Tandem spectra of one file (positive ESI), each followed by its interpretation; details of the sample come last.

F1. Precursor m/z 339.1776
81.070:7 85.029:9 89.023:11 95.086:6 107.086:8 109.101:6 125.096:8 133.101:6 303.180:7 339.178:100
C16H28NaO6+; most likely C16H28O6 as [M+Na]+. No structure assigned. Another ion of the same compound would help confirm this. tR 3.2 min.
Peaks: 339.178 = precursor; 133.101 = C10H13+; 125.096 = C8H13O+; 109.101 = C8H13+; 107.086 = C8H11+; 95.086 = C7H11+; 89.023 = C3H5O3+; 85.029 = C4H5O2+; 81.070 = C6H9+

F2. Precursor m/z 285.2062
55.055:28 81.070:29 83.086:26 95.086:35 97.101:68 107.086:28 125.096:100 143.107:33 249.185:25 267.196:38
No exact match. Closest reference: FA 14:1 ([M+H]+ 227.2006), shifted by +58.0055 (+C2H2O2). Likely C16H28O4, observed as [M+H]+. Treat the relationship as a lead only. tR 3.2 min.
Peaks: 267.196 = C16H27O3+ (H2O lost); 249.185 = C16H25O2+ (2 H2O lost); 143.107 = C8H15O2+ (C8H14O2 lost); 125.096 = C8H13O+ (C8H16O3 lost); 107.086 = C8H11+ (C8H18O4 lost); 97.101 = C7H13+ (C9H16O4 lost); 95.086 = C7H11+ (C9H18O4 lost); 83.086 = C6H11+; 81.070 = C6H9+; 55.055 = C4H7+

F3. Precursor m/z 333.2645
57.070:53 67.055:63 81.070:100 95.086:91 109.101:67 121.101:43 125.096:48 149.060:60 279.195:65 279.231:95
Composition C18H37O5+; not identified further. tR 3.4 min.
Peaks: 279.231 = C18H31O2+ (3 H2O lost); 125.096 = C8H13O+; 121.101 = C9H13+; 109.101 = C8H13+; 95.086 = C7H11+; 81.070 = C6H9+; 67.055 = C5H7+; 57.070 = C4H9+

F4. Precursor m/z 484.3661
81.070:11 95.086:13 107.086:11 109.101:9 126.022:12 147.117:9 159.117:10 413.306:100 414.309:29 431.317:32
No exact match. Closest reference: trihydroxycholestanoic acid, CC(CCCC(C)C1CCC2C3C(O)CC4CC(O)CCC4(C)C3CC(O)C12C)C(=O)O ([M+NH4]+ 468.3684), shifted by +15.9949 (+O). Formula C27H46O6, [M+NH4]+. The formula is firmer than the structure. tR 3.5 min.
Peaks: 431.317 = C27H43O4+ (2 H2O + NH3 lost); 413.306 = C27H41O3+ (H9NO3 lost); 159.117 = C12H15+; 147.117 = C11H15+; 109.101 = C8H13+; 107.086 = C8H11+; 95.086 = C7H11+; 81.070 = C6H9+

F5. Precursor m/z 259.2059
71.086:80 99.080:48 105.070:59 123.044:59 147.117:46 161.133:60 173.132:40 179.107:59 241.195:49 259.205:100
Composition C18H27O+; not identified further. tR 3.7 min.
Peaks: 259.205 = precursor; 241.195 = C18H25+ (H2O lost); 173.132 = C13H17+ (C5H10O lost); 161.133 = C12H17+ (C6H10O lost); 147.117 = C11H15+ (C7H12O lost); 105.070 = C8H9+ (C10H18O lost); 99.080 = C6H11O+ (C12H16 lost); 71.086 = C5H11+ (C13H16O lost)

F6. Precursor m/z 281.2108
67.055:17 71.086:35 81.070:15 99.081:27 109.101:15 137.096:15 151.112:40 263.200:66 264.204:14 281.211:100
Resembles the [M+H-H2O]+ spectrum of FA 18:1;O2 (m/z 297.2424); the precursor differs by -CH4. Ion formula C17H29O3+. The link is tentative. tR 3.7 min.
Peaks: 281.211 = precursor; 263.200 = C17H27O2+ (H2O lost); 151.112 = C10H15O+ (C7H14O2 lost); 137.096 = C9H13O+ (C8H16O2 lost); 109.101 = C8H13+ (C9H16O3 lost); 99.081 = C6H11O+ (C11H18O2 lost); 81.070 = C6H9+; 71.086 = C5H11+; 67.055 = C5H7+

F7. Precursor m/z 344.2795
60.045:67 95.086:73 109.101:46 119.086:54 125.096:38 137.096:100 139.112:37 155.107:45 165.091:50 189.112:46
Composition C19H38NO4+; not identified further. tR 3.8 min.
Peaks: 189.112 = C9H17O4+ (C10H21N lost); 165.091 = C10H13O2+ (C9H25NO2 lost); 155.107 = C9H15O2+ (C10H23NO2 lost); 139.112 = C9H15O+; 137.096 = C9H13O+; 125.096 = C8H13O+; 119.086 = C9H11+; 109.101 = C8H13+; 95.086 = C7H11+

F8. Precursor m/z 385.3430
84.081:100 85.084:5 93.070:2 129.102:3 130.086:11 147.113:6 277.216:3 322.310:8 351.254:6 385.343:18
C22H45N2O3+; most likely C22H44N2O3 as [M+H]+. No structure assigned. Class: Carboxylic acids and derivatives. tR 4.0 min.
Candidates for C22H44N2O3 [M+H]+, with the chance of each: 2-amino-6-(hexadecanoylamino)hexanoic acid, CCCCCCCCCCCCCCCC(=O)NCCCCC(N)C(=O)O 18%; Lys-C16:0, CCCCCCCCCCCCCCCC(=O)NC(CCCCN)C(=O)O 12%; other 70%
Peaks: 385.343 = precursor; 322.310 = C21H40NO+ (CH5NO2 lost); 147.113 = C6H15N2O2+; 130.086 = C6H12NO2+; 84.081 = C5H10N+

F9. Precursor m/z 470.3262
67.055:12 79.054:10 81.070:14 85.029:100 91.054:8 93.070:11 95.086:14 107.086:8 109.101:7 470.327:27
Composition C29H44NO4+; not identified further. Class: Fatty Acyls. tR 4.1 min.
Peaks: 470.327 = precursor; 109.101 = C8H13+; 107.086 = C8H11+; 95.086 = C7H11+; 93.070 = C7H9+; 91.054 = C7H7+; 85.029 = C4H5O2+; 81.070 = C6H9+; 79.054 = C6H7+; 67.055 = C5H7+

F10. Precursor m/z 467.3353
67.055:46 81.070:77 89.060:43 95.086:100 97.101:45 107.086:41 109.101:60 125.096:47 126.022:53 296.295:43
Composition C27H47O6+; not identified further. Class: Fatty Acyls. tR 4.2 min.
Peaks: 125.096 = C8H13O+; 109.101 = C8H13+; 107.086 = C8H11+; 97.101 = C7H13+; 95.086 = C7H11+; 81.070 = C6H9+; 67.055 = C5H7+

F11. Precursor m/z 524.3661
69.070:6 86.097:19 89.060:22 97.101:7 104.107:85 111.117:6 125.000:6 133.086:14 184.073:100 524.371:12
Composition C26H55NO7P+; not identified further. Class: Glycerophospholipids. tR 4.5 min.
Peaks: 524.371 = precursor; 184.073 = C5H15NO4P+; 125.000 = C2H6O4P+; 111.117 = C8H15+; 104.107 = C5H14NO+; 97.101 = C7H13+; 86.097 = C5H12N+; 69.070 = C5H9+

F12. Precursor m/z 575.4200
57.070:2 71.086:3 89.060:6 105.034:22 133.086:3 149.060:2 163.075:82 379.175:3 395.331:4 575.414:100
Unassigned. tR 4.6 min.

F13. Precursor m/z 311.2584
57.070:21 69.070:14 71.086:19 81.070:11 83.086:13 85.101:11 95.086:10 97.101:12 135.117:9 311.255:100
Unknown. tR 4.8 min.

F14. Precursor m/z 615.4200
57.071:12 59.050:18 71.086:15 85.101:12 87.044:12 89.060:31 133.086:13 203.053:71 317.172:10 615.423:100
C35H60NaO7+; most likely C35H60O7 as [M+Na]+. No structure assigned. tR 5.2 min.
Peaks: 615.423 = precursor; 317.172 = C17H26NaO4+; 203.053 = C6H12NaO6+; 87.044 = C4H7O2+; 85.101 = C6H13+; 71.086 = C5H11+; 59.050 = C3H7O+; 57.071 = C4H9+

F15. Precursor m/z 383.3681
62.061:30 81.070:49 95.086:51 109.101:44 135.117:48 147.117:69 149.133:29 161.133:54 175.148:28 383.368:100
Composition C28H47+; not identified further. Class: Steroids and steroid derivatives. tR 5.6 min.
Candidates, with the chance of each: Campesterol, CC(C)C(C)CCC(C)C1CCC2C3CC=C4CC(O)CCC4(C)C3CCC12C as [M+H-H2O]+ 26%; 6alpha-hydroxycampestanol, CC(C)C(C)CCC(C)C1CCC2C3CC(O)C4CC(O)CCC4(C)C3CCC12C as [M+H-2H2O]+ 4%; other 70%
Peaks: 383.368 = precursor; 175.148 = C13H19+; 161.133 = C12H17+; 149.133 = C11H17+; 147.117 = C11H15+; 135.117 = C10H15+; 109.101 = C8H13+; 95.086 = C7H11+; 81.070 = C6H9+

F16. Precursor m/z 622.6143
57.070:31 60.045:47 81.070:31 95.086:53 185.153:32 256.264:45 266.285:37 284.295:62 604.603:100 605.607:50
Lipid Cer 40:1;O2 (C40H79NO3, [M+H]+); chains and positions are not fixed. tR 5.7 min.
Peaks: 604.603 = C40H78NO2+ (H2O lost); 284.295 = C18H38NO+; 266.285 = C18H36N+; 256.264 = C16H34NO+; 185.153 = C11H21O2+; 95.086 = C7H11+; 81.070 = C6H9+; 60.045 = C2H6NO+; 57.070 = C4H9+

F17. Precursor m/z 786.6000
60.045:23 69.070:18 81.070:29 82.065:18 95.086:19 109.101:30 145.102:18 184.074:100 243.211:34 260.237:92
[M+H]+ of PC 36:2, C44H84NO8P (rule-based lipid annotation). Sum composition; the individual chains are not resolved. tR 5.9 min.
Peaks: 260.237 = C18H30N+; 243.211 = C18H27+; 184.074 = C5H15NO4P+; 145.102 = C11H13+; 109.101 = C8H13+; 95.086 = C7H11+; 82.065 = C5H8N+; 81.070 = C6H9+; 69.070 = C5H9+; 60.045 = C2H6NO+

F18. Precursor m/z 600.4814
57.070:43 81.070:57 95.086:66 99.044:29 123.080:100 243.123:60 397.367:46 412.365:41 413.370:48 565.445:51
C34H66NO7+; most likely C34H62O7 as [M+NH4]+. No structure assigned. tR 6.1 min.
Peaks: 565.445 = C34H61O6+ (H2O + NH3 lost); 397.367 = C25H49O3+; 243.123 = C12H19O5+; 123.080 = C8H11O+; 99.044 = C5H7O2+; 95.086 = C7H11+; 81.070 = C6H9+; 57.070 = C4H9+

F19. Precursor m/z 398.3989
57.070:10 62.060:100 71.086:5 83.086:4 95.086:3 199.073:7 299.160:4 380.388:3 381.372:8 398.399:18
Level 3: NAE 23:0 | C25H51NO2 | [M+H]+. tR 6.1 min.
Peaks: 398.399 = precursor; 381.372 = C25H49O2+ (NH3 lost); 71.086 = C5H11+; 62.060 = C2H8NO+; 57.070 = C4H9+

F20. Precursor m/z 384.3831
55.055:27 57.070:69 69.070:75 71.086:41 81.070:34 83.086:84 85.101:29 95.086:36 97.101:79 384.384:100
Composition C24H50NO2+; not identified further. tR 6.1 min.
Peaks: 384.384 = precursor; 97.101 = C7H13+; 95.086 = C7H11+; 85.101 = C6H13+; 83.086 = C6H11+; 81.070 = C6H9+; 71.086 = C5H11+; 69.070 = C5H9+; 57.070 = C4H9+; 55.055 = C4H7+

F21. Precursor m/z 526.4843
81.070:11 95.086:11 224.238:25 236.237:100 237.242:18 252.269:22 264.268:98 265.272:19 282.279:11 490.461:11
Composition C32H64NO4+; not identified further. tR 6.2 min.
Peaks: 490.461 = C32H60NO2+ (2 H2O lost); 282.279 = C18H36NO+; 264.268 = C18H34N+; 252.269 = C17H34N+; 236.237 = C16H30N+; 224.238 = C15H30N+; 95.086 = C7H11+; 81.070 = C6H9+

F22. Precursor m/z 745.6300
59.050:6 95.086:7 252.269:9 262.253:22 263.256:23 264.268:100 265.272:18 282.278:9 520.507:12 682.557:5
C42H85N2O8+; most likely C42H81NO8 as [M+NH4]+. No structure assigned. Class: Sphingolipids. tR 6.2 min.
Peaks: 520.507 = C34H66NO2+; 282.278 = C18H36NO+; 264.268 = C18H34N+; 262.253 = C18H32N+; 252.269 = C17H34N+; 95.086 = C7H11+; 59.050 = C3H7O+

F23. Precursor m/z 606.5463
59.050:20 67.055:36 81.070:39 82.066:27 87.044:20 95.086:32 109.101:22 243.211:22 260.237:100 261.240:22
Ion formula probably C38H72NO4+. tR 6.3 min.
Peaks: 260.237 = C18H30N+; 243.211 = C18H27+; 109.101 = C8H13+; 95.086 = C7H11+; 87.044 = C4H7O2+; 82.066 = C5H8N+; 81.070 = C6H9+; 67.055 = C5H7+; 59.050 = C3H7O+

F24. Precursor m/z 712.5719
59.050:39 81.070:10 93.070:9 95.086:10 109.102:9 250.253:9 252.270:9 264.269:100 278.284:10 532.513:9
Head-group and chain ions give hexosylceramide: HexCer 18:1;O2/17:1, C41H77NO8, [M+H]+. Double-bond positions are not determined. tR 6.3 min.
Peaks: 532.513 = C35H66NO2+ (C6H12O6 lost); 278.284 = C19H36N+; 264.269 = C18H34N+; 252.270 = C17H34N+; 250.253 = C17H32N+; 109.102 = C8H13+; 95.086 = C7H11+; 93.070 = C7H9+; 81.070 = C6H9+; 59.050 = C3H7O+

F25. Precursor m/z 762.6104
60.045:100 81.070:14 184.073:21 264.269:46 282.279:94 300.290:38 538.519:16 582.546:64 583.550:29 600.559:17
C42H84NO10+; most likely C42H83NO10 as [M+H]+. No structure assigned. tR 6.3 min.
Peaks: 600.559 = C36H74NO5+ (C6H10O5 lost); 582.546 = C36H72NO4+ (C6H12O6 lost); 538.519 = C34H68NO3+; 300.290 = C18H38NO2+; 282.279 = C18H36NO+; 264.269 = C18H34N+; 184.073 = C9H12O4+•; 81.070 = C6H9+; 60.045 = C2H6NO+

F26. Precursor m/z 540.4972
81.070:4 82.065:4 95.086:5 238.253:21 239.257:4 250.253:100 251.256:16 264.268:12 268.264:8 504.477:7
Composition C33H66NO4+; not identified further. tR 6.4 min.
Peaks: 504.477 = C33H62NO2+ (2 H2O lost); 268.264 = C17H34NO+; 264.268 = C18H34N+; 250.253 = C17H32N+; 238.253 = C16H32N+; 95.086 = C7H11+; 82.065 = C5H8N+; 81.070 = C6H9+

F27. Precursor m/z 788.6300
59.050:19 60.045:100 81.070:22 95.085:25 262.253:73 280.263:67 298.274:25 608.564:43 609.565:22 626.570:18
C44H86NO10+; most likely C44H85NO10 as [M+H]+. No structure assigned. Class: Fatty Acyls. tR 6.4 min.
Peaks: 626.570 = C38H76NO5+ (C6H10O5 lost); 609.565 = C42H73O2+ (C2H13NO8 lost); 608.564 = C38H74NO4+ (C6H12O6 lost); 298.274 = C18H36NO2+; 280.263 = C18H34NO+; 262.253 = C18H32N+; 95.085 = C7H11+; 81.070 = C6H9+; 60.045 = C2H6NO+; 59.050 = C3H7O+

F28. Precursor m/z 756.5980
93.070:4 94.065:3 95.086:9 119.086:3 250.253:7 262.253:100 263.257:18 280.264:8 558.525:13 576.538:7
C43H82NO9+; most likely C43H81NO9 as [M+H]+. No structure assigned. tR 6.5 min.
Peaks: 576.538 = C37H70NO3+ (C6H12O6 lost); 558.525 = C37H68NO2+ (C6H14O7 lost); 280.264 = C18H34NO+; 262.253 = C18H32N+; 250.253 = C17H32N+; 95.086 = C7H11+

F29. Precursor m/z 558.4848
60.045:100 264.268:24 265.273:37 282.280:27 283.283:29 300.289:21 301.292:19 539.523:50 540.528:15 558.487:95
Lipid Cer 34:2;O2 (C34H65NO3, [M+Na]+); chains and positions are not fixed. Another ion of the same compound would help confirm this. tR 6.6 min.
Peaks: 558.487 = precursor; 300.289 = C18H38NO2+; 282.280 = C18H36NO+; 60.045 = C2H6NO+

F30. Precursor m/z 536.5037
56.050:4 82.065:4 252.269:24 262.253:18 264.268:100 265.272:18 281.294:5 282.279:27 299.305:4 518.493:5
Lipid: Cer 18:1;O2/16:1 (C34H65NO3, [M+H]+). tR 6.7 min.
Peaks: 518.493 = C34H64NO2+ (H2O lost); 282.279 = C18H36NO+; 264.268 = C18H34N+; 262.253 = C18H32N+; 252.269 = C17H34N+; 82.065 = C5H8N+; 56.050 = C3H6N+

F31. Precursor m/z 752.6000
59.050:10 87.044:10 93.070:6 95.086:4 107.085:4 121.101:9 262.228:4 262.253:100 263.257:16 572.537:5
Composition C44H82NO8+; not identified further. tR 6.7 min.
Peaks: 262.253 = C18H32N+; 121.101 = C9H13+; 107.085 = C8H11+; 93.070 = C7H9+; 87.044 = C4H7O2+; 59.050 = C3H7O+

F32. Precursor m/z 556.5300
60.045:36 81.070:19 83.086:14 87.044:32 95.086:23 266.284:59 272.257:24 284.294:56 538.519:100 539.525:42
C34H70NO4+; most likely C34H69NO4 as [M+H]+. No structure assigned. Class: Sphingolipids. tR 7.0 min.
Peaks: 538.519 = C34H68NO3+ (H2O lost); 284.294 = C18H38NO+; 272.257 = C16H34NO2+; 266.284 = C18H36N+; 95.086 = C7H11+; 87.044 = C4H7O2+; 83.086 = C6H11+; 81.070 = C6H9+; 60.045 = C2H6NO+

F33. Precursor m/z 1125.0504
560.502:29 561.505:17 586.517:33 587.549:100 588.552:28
No annotation. tR 7.0 min.

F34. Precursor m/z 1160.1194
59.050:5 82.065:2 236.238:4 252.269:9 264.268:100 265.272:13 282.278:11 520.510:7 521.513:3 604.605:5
Unassigned. tR 7.0 min.

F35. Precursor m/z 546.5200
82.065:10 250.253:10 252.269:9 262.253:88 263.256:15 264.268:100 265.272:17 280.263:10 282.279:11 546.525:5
Composition C36H68NO2+; not identified further. Class: Sphingolipids. tR 7.1 min.
Peaks: 546.525 = precursor; 282.279 = C18H36NO+; 280.263 = C18H34NO+; 264.268 = C18H34N+; 262.253 = C18H32N+; 252.269 = C17H34N+; 250.253 = C17H32N+; 82.065 = C5H8N+

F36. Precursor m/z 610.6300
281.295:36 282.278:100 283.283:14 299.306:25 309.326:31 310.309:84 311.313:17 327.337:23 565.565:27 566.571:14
Not annotated. tR 7.1 min.

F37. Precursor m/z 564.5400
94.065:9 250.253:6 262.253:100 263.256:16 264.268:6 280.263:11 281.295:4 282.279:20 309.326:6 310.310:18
No confident match or formula. tR 7.3 min.

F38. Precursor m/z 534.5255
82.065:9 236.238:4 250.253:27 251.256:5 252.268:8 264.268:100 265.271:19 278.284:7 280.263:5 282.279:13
Fragments are those of a ceramide. Mass fits Cer 18:1;O2/17:0, C35H69NO3, as [M+H-H2O]+. tR 7.4 min.
Peaks: 282.279 = C18H36NO+; 280.263 = C18H34NO+; 278.284 = C19H36N+; 264.268 = C18H34N+; 252.268 = C17H34N+; 250.253 = C17H32N+; 236.238 = C16H30N+; 82.065 = C5H8N+

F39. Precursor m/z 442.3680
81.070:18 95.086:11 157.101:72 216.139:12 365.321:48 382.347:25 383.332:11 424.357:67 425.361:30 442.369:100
Composition C29H48NO2+; not identified further. tR 7.6 min.
Peaks: 442.369 = precursor; 424.357 = C29H46NO+ (H2O lost); 383.332 = C27H43O+ (C2H5NO lost); 382.347 = C27H44N+ (C2H4O2 lost); 365.321 = C27H41+ (C2H7NO2 lost); 216.139 = C14H18NO+; 157.101 = C12H13+; 95.086 = C7H11+; 81.070 = C6H9+

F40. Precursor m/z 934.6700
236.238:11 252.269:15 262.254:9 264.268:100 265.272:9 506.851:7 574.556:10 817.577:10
No annotation. tR 7.7 min.

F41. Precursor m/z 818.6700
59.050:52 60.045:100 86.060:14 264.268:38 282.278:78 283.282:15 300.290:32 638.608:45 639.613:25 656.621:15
C46H92NO10+; most likely C46H91NO10 as [M+H]+. No structure assigned. tR 7.7 min.
Peaks: 656.621 = C40H82NO5+ (C6H10O5 lost); 638.608 = C40H80NO4+ (C6H12O6 lost); 300.290 = C18H38NO2+; 282.278 = C18H36NO+; 264.268 = C18H34N+; 86.060 = C4H8NO+; 60.045 = C2H6NO+; 59.050 = C3H7O+

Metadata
Species: Homo sapiens
MS platform: Q Exactive
Run details: time: day 3; extract: ethanol-water (9:1); method: C18 reverse phase, positive ESI, Q Exactive; material: feces
MassIVE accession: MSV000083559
